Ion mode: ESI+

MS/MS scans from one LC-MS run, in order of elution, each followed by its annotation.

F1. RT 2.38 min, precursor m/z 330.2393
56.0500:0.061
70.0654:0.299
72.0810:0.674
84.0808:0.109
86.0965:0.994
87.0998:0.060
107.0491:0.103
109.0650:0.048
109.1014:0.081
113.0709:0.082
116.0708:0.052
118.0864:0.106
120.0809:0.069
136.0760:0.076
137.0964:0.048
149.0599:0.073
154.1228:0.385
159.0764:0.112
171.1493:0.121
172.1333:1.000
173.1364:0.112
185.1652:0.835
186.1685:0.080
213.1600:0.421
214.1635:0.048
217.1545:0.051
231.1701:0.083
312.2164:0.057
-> C16H32N3O4+; most likely C16H31N3O4 as [M+H]+. No structure assigned.
Annotated peaks: 231.1701 C11H23N2O3+; 217.1545 C10H21N2O3+; 213.1600 C11H21N2O2+; 185.1652 C10H21N2O+; 172.1333 C9H18NO2+; 171.1493 C9H19N2O+; 159.0764 C6H11N2O3+; 154.1228 C9H16NO+; 149.0599 C9H9O2+; 137.0964 C9H13O+; 136.0760 C8H10NO+; 120.0809 C8H10N+; 118.0864 C5H12NO2+; 116.0708 C5H10NO2+; 113.0709 C5H9N2O+; 109.1014 C8H13+; 109.0650 C7H9O+; 107.0491 C7H7O+; 86.0965 C5H12N+; 84.0808 C5H10N+; 72.0810 C4H10N+; 70.0654 C4H8N+; 56.0500 C3H6N+

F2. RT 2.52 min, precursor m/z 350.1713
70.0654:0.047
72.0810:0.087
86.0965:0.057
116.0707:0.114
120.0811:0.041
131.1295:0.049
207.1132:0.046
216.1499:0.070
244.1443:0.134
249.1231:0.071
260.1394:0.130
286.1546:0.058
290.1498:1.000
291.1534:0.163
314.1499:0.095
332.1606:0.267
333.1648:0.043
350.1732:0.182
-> C17H24N3O5+; most likely C17H23N3O5 as [M+H]+. No structure assigned.
Annotated peaks: 350.1732 C17H24N3O5+ precursor; 332.1606 C17H22N3O4+; 314.1499 C17H20N3O3+; 290.1498 C15H20N3O3+; 286.1546 C16H20N3O2+; 260.1394 C14H18N3O2+; 249.1231 C13H17N2O3+; 244.1443 C14H18N3O+; 216.1499 C13H18N3+; 207.1132 C11H15N2O2+; 120.0811 C8H10N+; 116.0707 C5H10NO2+; 86.0965 C5H12N+; 72.0810 C4H10N+; 70.0654 C4H8N+

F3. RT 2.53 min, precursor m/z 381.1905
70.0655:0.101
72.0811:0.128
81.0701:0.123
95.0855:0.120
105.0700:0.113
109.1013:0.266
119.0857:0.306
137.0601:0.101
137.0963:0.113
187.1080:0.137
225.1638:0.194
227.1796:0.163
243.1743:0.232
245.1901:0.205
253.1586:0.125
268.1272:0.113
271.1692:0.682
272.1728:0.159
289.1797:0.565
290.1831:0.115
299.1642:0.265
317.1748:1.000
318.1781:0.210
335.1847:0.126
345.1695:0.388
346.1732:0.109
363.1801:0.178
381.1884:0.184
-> Precursor ion composition C20H29O7+; no structure assigned.
Annotated peaks: 381.1884 C20H29O7+ precursor; 363.1801 C20H27O6+; 345.1695 C20H25O5+; 335.1847 C19H27O5+; 317.1748 C19H25O4+; 299.1642 C19H23O3+; 289.1797 C18H25O3+; 271.1692 C18H23O2+; 253.1586 C18H21O+; 245.1901 C17H25O+; 243.1743 C17H23O+; 227.1796 C17H23+; 225.1638 C17H21+; 137.0963 C9H13O+; 137.0601 C8H9O2+; 119.0857 C9H11+; 109.1013 C8H13+; 105.0700 C8H9+; 95.0855 C7H11+; 81.0701 C6H9+

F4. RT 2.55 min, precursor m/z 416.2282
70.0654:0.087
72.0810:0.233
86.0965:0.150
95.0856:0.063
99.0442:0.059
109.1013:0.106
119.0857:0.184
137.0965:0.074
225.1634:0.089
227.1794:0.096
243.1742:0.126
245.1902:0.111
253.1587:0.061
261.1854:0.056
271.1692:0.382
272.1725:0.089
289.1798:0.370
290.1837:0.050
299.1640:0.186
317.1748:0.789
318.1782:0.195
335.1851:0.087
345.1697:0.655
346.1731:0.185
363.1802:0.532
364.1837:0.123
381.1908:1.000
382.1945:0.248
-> Composition C20H34NO8+; not identified further.
Annotated peaks: 381.1908 C20H29O7+; 363.1802 C20H27O6+; 345.1697 C20H25O5+; 335.1851 C19H27O5+; 317.1748 C19H25O4+; 299.1640 C19H23O3+; 289.1798 C18H25O3+; 271.1692 C18H23O2+; 261.1854 C17H25O2+; 253.1587 C18H21O+; 245.1902 C17H25O+; 243.1742 C17H23O+; 227.1794 C17H23+; 225.1634 C17H21+; 137.0965 C9H13O+; 119.0857 C9H11+; 109.1013 C8H13+; 99.0442 C5H7O2+; 95.0856 C7H11+

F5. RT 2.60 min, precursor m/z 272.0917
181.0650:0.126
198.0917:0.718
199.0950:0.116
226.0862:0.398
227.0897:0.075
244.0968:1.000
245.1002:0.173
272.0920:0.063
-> C15H14NO4+; most likely C15H13NO4 as [M+H]+. No structure assigned.
Annotated peaks: 272.0920 C15H14NO4+ precursor; 244.0968 C14H14NO3+; 226.0862 C14H12NO2+; 198.0917 C13H12NO+; 181.0650 C13H9O+
Ranked candidates for C15H13NO4 [M+H]+: O=Cc1ccc2n1C(Cc1ccc(O)cc1)C(=O)OC2 13%; not listed 87%

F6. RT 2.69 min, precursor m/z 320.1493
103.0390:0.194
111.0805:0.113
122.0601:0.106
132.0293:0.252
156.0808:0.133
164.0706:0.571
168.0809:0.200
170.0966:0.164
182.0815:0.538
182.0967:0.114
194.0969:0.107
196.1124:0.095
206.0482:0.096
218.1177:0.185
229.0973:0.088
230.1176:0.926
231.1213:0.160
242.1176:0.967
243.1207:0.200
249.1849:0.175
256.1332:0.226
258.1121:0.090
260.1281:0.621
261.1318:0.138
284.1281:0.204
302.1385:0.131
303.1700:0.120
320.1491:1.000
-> C17H22NO5+; most likely C17H21NO5 as [M+H]+. No structure assigned.
Annotated peaks: 320.1491 C17H22NO5+ precursor; 302.1385 C17H20NO4+; 284.1281 C17H18NO3+; 260.1281 C15H18NO3+; 258.1121 C15H16NO3+; 256.1332 C16H18NO2+; 242.1176 C15H16NO2+; 230.1176 C14H16NO2+; 218.1177 C13H16NO2+; 196.1124 C14H14N+; 194.0969 C14H12N+; 182.0967 C13H12N+; 182.0815 C9H12NO3+; 170.0966 C12H12N+; 168.0809 C12H10N+; 164.0706 C9H10NO2+; 156.0808 C11H10N+; 132.0293 C4H6NO4+; 122.0601 C7H8NO+; 111.0805 C7H11O+; 103.0390 C4H7O3+

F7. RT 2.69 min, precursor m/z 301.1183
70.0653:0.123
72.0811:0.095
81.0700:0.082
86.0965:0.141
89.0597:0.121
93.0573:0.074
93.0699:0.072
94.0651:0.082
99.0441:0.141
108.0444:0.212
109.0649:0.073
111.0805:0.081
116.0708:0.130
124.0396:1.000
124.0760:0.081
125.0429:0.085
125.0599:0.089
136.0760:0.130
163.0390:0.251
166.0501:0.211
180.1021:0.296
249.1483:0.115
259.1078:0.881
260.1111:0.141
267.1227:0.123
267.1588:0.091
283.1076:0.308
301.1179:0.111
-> C16H17N2O4+; most likely C16H16N2O4 as [M+H]+. No structure assigned. Likely class: Benzene and substituted derivatives.
Annotated peaks: 301.1179 C16H17N2O4+ precursor; 283.1076 C16H15N2O3+; 259.1078 C14H15N2O3+; 180.1021 C10H14NO2+; 166.0501 C8H8NO3+; 163.0390 C9H7O3+; 136.0760 C8H10NO+; 125.0599 C7H9O2+; 124.0760 C7H10NO+; 124.0396 C6H6NO2+; 116.0708 C5H10NO2+; 111.0805 C7H11O+; 109.0649 C7H9O+; 108.0444 C6H6NO+; 99.0441 C5H7O2+; 94.0651 C6H8N+; 93.0699 C7H9+; 81.0700 C6H9+; 72.0811 C4H10N+; 70.0653 C4H8N+
Ranked candidates for C16H16N2O4 [M+H]+: N-[4-(5-acetamido-2-hydroxyphenoxy)phenyl]acetamide, CC(=O)Nc1ccc(Oc2cc(NC(C)=O)ccc2O)cc1 16%; N-[4-(4-acetamido-2-hydroxyphenoxy)phenyl]acetamide, CC(=O)Nc1ccc(Oc2ccc(NC(C)=O)cc2O)cc1 13%; CC(=O)Nc1ccc(Oc2ccc(NC(C)=O)c(O)c2)cc1 (in silico) 3%; not listed 68%

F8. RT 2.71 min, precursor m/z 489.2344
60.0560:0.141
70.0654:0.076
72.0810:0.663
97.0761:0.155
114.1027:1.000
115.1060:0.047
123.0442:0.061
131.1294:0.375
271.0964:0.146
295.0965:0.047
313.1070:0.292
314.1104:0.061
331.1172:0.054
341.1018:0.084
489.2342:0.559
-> C24H33N4O7+; most likely C24H32N4O7 as [M+H]+. No structure assigned.
Annotated peaks: 489.2342 C24H33N4O7+ precursor; 341.1018 C19H17O6+; 331.1172 C18H19O6+; 313.1070 C18H17O5+; 295.0965 C18H15O4+; 271.0964 C16H15O4+; 131.1294 C5H15N4+; 123.0442 C7H7O2+; 114.1027 C5H12N3+; 97.0761 C5H9N2+; 72.0810 C4H10N+; 70.0654 C4H8N+

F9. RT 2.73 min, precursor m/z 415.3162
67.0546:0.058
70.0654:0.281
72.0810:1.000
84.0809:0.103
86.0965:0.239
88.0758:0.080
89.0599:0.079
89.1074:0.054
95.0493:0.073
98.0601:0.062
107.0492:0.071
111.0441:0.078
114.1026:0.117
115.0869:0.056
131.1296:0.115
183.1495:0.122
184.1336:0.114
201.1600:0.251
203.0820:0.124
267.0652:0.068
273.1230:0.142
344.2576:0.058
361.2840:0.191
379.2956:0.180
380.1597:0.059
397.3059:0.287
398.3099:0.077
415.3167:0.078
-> Tentative composition C22H43N2O5+.
Annotated peaks: 415.3167 C22H43N2O5+ precursor; 397.3059 C22H41N2O4+; 379.2956 C22H39N2O3+; 361.2840 C22H37N2O2+; 344.2576 C22H34NO2+; 201.1600 C10H21N2O2+; 184.1336 C10H18NO2+; 183.1495 C10H19N2O+; 115.0869 C5H11N2O+; 111.0441 C6H7O2+; 107.0492 C7H7O+; 98.0601 C5H8NO+; 95.0493 C6H7O+; 89.1074 C4H13N2+; 88.0758 C4H10NO+; 86.0965 C5H12N+; 84.0809 C5H10N+; 72.0810 C4H10N+; 70.0654 C4H8N+; 67.0546 C5H7+

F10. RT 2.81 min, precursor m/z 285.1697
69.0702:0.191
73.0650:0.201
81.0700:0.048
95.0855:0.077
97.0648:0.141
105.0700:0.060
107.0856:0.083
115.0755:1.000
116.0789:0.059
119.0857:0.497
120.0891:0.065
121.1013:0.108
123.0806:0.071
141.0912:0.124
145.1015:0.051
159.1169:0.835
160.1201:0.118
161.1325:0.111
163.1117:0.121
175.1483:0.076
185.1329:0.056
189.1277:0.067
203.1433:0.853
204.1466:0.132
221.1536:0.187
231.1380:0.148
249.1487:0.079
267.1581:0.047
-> Composition C15H25O5+; not identified further.
Annotated peaks: 267.1581 C15H23O4+; 249.1487 C15H21O3+; 231.1380 C15H19O2+; 221.1536 C14H21O2+; 203.1433 C14H19O+; 189.1277 C13H17O+; 185.1329 C14H17+; 175.1483 C13H19+; 163.1117 C11H15O+; 161.1325 C12H17+; 159.1169 C12H15+; 145.1015 C11H13+; 141.0912 C8H13O2+; 123.0806 C8H11O+; 121.1013 C9H13+; 119.0857 C9H11+; 115.0755 C6H11O2+; 107.0856 C8H11+; 105.0700 C8H9+; 97.0648 C6H9O+; 95.0855 C7H11+; 81.0700 C6H9+; 73.0650 C4H9O+; 69.0702 C5H9+

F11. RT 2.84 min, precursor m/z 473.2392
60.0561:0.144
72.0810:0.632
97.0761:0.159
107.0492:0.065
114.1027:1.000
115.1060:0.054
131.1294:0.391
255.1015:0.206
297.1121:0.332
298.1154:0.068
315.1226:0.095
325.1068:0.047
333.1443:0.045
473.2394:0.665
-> C24H33N4O6+; most likely C24H32N4O6 as [M+H]+. No structure assigned.
Annotated peaks: 473.2394 C24H33N4O6+ precursor; 333.1443 C17H21N2O5+; 325.1068 C19H17O5+; 315.1226 C18H19O5+; 297.1121 C18H17O4+; 255.1015 C16H15O3+; 131.1294 C5H15N4+; 114.1027 C5H12N3+; 107.0492 C7H7O+; 97.0761 C5H9N2+; 72.0810 C4H10N+

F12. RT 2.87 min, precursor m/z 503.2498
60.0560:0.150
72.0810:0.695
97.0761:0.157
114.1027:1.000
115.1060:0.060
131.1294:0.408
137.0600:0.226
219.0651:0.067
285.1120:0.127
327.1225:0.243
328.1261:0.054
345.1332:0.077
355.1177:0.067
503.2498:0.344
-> C25H35N4O7+; most likely C25H34N4O7 as [M+H]+. No structure assigned.
Annotated peaks: 503.2498 C25H35N4O7+ precursor; 355.1177 C20H19O6+; 345.1332 C19H21O6+; 327.1225 C19H19O5+; 285.1120 C17H17O4+; 219.0651 C12H11O4+; 137.0600 C8H9O2+; 131.1294 C5H15N4+; 114.1027 C5H12N3+; 97.0761 C5H9N2+; 72.0810 C4H10N+

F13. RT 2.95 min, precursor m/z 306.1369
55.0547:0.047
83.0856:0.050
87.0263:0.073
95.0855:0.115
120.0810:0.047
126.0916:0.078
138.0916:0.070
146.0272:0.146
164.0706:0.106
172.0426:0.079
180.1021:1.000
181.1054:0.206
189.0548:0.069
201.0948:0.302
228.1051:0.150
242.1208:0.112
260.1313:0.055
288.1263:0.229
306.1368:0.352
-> C13H24NO5S+; most likely C13H23NO5S as [M+H]+. No structure assigned.
Annotated peaks: 306.1368 C13H24NO5S+ precursor; 288.1263 C13H22NO4S+; 260.1313 C12H22NO3S+; 242.1208 C12H20NO2S+; 228.1051 C11H18NO2S+; 201.0948 C10H17O2S+; 180.1021 C10H14NO2+; 172.0426 C7H10NO2S+; 164.0706 C9H10NO2+; 146.0272 C5H8NO2S+; 138.0916 C8H12NO+; 126.0916 C7H12NO+; 120.0810 C8H10N+; 95.0855 C7H11+; 87.0263 C4H7S+; 83.0856 C6H11+; 55.0547 C4H7+

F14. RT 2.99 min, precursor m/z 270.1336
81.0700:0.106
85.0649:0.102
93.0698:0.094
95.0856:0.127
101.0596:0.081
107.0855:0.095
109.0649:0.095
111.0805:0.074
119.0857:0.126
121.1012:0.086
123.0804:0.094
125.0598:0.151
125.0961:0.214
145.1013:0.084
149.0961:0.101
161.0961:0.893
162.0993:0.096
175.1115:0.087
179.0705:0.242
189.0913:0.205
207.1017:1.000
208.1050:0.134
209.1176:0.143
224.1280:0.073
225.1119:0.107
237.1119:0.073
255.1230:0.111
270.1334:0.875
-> C13H20NO5+; most likely C13H16O5 as [M+NH4]+. No structure assigned.
Annotated peaks: 270.1334 C13H20NO5+ precursor; 225.1119 C12H17O4+; 224.1280 C12H18NO3+; 209.1176 C12H17O3+; 207.1017 C12H15O3+; 189.0913 C12H13O2+; 179.0705 C10H11O3+; 175.1115 C12H15O+; 161.0961 C11H13O+; 149.0961 C10H13O+; 145.1013 C11H13+; 125.0961 C8H13O+; 125.0598 C7H9O2+; 123.0804 C8H11O+; 121.1012 C9H13+; 119.0857 C9H11+; 111.0805 C7H11O+; 109.0649 C7H9O+; 107.0855 C8H11+; 101.0596 C5H9O2+; 95.0856 C7H11+; 93.0698 C7H9+; 85.0649 C5H9O+; 81.0700 C6H9+

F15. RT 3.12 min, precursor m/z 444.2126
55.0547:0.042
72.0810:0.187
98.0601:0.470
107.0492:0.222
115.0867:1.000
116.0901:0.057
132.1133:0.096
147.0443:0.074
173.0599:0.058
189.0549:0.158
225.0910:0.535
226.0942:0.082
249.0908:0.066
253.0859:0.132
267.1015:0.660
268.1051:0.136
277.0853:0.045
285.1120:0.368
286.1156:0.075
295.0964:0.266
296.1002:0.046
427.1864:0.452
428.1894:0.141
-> Tentative composition C23H30N3O6+.
Annotated peaks: 427.1864 C23H27N2O6+; 295.0964 C18H15O4+; 285.1120 C17H17O4+; 267.1015 C17H15O3+; 253.0859 C16H13O3+; 249.0908 C17H13O2+; 225.0910 C15H13O2+; 189.0549 C11H9O3+; 173.0599 C11H9O2+; 147.0443 C9H7O2+; 132.1133 C5H14N3O+; 115.0867 C5H11N2O+; 107.0492 C7H7O+; 98.0601 C5H8NO+; 72.0810 C4H10N+; 55.0547 C4H7+

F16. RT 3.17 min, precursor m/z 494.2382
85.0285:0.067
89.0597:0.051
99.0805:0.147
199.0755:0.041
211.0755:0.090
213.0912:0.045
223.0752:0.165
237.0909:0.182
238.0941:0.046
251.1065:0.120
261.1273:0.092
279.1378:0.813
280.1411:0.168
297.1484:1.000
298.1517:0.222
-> C25H36NO9+; most likely C25H32O9 as [M+NH4]+. No structure assigned.
Annotated peaks: 297.1484 C19H21O3+; 261.1273 C19H17O+; 251.1065 C17H15O2+; 237.0909 C16H13O2+; 223.0752 C15H11O2+; 213.0912 C14H13O2+; 211.0755 C14H11O2+; 199.0755 C13H11O2+; 99.0805 C6H11O+; 89.0597 C4H9O2+; 85.0285 C4H5O2+

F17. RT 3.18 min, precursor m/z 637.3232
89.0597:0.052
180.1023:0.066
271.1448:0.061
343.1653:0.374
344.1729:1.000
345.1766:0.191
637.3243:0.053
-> No annotation.

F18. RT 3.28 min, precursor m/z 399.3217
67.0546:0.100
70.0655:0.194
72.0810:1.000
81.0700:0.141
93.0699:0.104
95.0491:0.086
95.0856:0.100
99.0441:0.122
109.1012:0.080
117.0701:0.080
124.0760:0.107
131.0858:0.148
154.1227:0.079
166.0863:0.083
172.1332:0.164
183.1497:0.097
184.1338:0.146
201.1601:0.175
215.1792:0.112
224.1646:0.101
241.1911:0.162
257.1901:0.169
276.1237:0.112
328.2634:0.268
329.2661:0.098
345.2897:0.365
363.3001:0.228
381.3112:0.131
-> C22H43N2O4+; most likely C22H42N2O4 as [M+H]+. No structure assigned.
Annotated peaks: 381.3112 C22H41N2O3+; 363.3001 C22H39N2O2+; 345.2897 C22H37N2O+; 328.2634 C22H34NO+; 241.1911 C13H25N2O2+; 224.1646 C13H22NO2+; 215.1792 C16H23+; 201.1601 C10H21N2O2+; 184.1338 C10H18NO2+; 183.1497 C10H19N2O+; 172.1332 C9H18NO2+; 166.0863 C9H12NO2+; 154.1227 C9H16NO+; 131.0858 C10H11+; 124.0760 C7H10NO+; 117.0701 C9H9+; 109.1012 C8H13+; 99.0441 C5H7O2+; 95.0856 C7H11+; 95.0491 C6H7O+; 93.0699 C7H9+; 81.0700 C6H9+; 72.0810 C4H10N+; 70.0655 C4H8N+; 67.0546 C5H7+

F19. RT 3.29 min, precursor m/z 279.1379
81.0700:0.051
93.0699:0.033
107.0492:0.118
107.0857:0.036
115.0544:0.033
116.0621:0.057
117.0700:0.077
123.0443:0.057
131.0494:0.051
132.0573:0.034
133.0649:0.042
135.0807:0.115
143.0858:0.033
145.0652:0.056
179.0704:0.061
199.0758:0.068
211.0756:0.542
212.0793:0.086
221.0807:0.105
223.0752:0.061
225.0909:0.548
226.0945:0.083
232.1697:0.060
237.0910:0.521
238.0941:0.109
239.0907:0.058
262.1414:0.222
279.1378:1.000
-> Composition C19H19O2+; not identified further.
Annotated peaks: 279.1378 C19H19O2+ precursor; 237.0910 C16H13O2+; 225.0909 C15H13O2+; 223.0752 C15H11O2+; 211.0756 C14H11O2+; 199.0758 C13H11O2+; 145.0652 C10H9O+; 143.0858 C11H11+; 135.0807 C9H11O+; 133.0649 C9H9O+; 131.0494 C9H7O+; 123.0443 C7H7O2+; 117.0700 C9H9+; 116.0621 C9H8+•; 115.0544 C9H7+; 107.0857 C8H11+; 107.0492 C7H7O+; 93.0699 C7H9+; 81.0700 C6H9+

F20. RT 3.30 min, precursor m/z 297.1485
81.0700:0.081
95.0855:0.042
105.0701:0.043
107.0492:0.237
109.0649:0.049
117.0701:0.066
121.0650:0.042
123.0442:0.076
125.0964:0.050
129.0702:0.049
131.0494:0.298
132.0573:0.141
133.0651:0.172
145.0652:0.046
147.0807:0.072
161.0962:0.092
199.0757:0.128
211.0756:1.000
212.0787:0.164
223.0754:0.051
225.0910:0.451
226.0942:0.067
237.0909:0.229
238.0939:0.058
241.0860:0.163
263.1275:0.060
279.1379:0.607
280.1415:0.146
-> Composition C19H21O3+; not identified further.
Annotated peaks: 279.1379 C19H19O2+; 241.0860 C15H13O3+; 237.0909 C16H13O2+; 225.0910 C15H13O2+; 223.0754 C15H11O2+; 211.0756 C14H11O2+; 199.0757 C13H11O2+; 161.0962 C11H13O+; 147.0807 C10H11O+; 145.0652 C10H9O+; 133.0651 C9H9O+; 132.0573 C9H8O+•; 131.0494 C9H7O+; 129.0702 C10H9+; 125.0964 C8H13O+; 123.0442 C7H7O2+; 121.0650 C8H9O+; 117.0701 C9H9+; 109.0649 C7H9O+; 107.0492 C7H7O+; 105.0701 C8H9+; 95.0855 C7H11+; 81.0700 C6H9+

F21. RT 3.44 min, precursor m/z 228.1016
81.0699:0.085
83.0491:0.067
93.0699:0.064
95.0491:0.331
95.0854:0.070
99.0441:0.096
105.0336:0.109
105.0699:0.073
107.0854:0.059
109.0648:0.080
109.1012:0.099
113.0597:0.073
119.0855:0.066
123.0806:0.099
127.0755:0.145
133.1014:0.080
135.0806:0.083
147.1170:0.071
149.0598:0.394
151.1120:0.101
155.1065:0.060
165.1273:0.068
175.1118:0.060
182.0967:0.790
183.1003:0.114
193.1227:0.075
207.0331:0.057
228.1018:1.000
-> Composition C14H14NO2+; not identified further.
Annotated peaks: 228.1018 C14H14NO2+ precursor; 182.0967 C13H12N+; 149.0598 C9H9O2+; 135.0806 C9H11O+; 123.0806 C8H11O+; 119.0855 C9H11+; 113.0597 C6H9O2+; 109.0648 C7H9O+; 107.0854 C8H11+; 105.0699 C8H9+; 105.0336 C7H5O+; 99.0441 C5H7O2+; 95.0491 C6H7O+; 93.0699 C7H9+; 83.0491 C5H7O+; 81.0699 C6H9+

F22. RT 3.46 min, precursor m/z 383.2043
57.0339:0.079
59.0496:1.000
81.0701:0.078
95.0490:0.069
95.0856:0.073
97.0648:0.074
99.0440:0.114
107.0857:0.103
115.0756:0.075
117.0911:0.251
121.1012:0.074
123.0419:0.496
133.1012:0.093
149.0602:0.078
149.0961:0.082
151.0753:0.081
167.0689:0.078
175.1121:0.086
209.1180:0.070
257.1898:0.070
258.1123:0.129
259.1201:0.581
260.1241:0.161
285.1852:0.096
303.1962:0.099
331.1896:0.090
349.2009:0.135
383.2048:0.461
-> C18H32NaO7+; most likely C18H32O7 as [M+Na]+. No structure assigned. This ion alone may not settle the call.
Annotated peaks: 383.2048 C18H32NaO7+ precursor; 209.1180 C12H17O3+; 175.1121 C12H15O+; 167.0689 C7H12NaO3+; 151.0753 C9H11O2+; 149.0961 C10H13O+; 149.0602 C9H9O2+; 133.1012 C10H13+; 123.0419 C5H8NaO2+; 121.1012 C9H13+; 117.0911 C6H13O2+; 115.0756 C6H11O2+; 107.0857 C8H11+; 99.0440 C5H7O2+; 97.0648 C6H9O+; 95.0856 C7H11+; 95.0490 C6H7O+; 81.0701 C6H9+; 59.0496 C3H7O+; 57.0339 C3H5O+
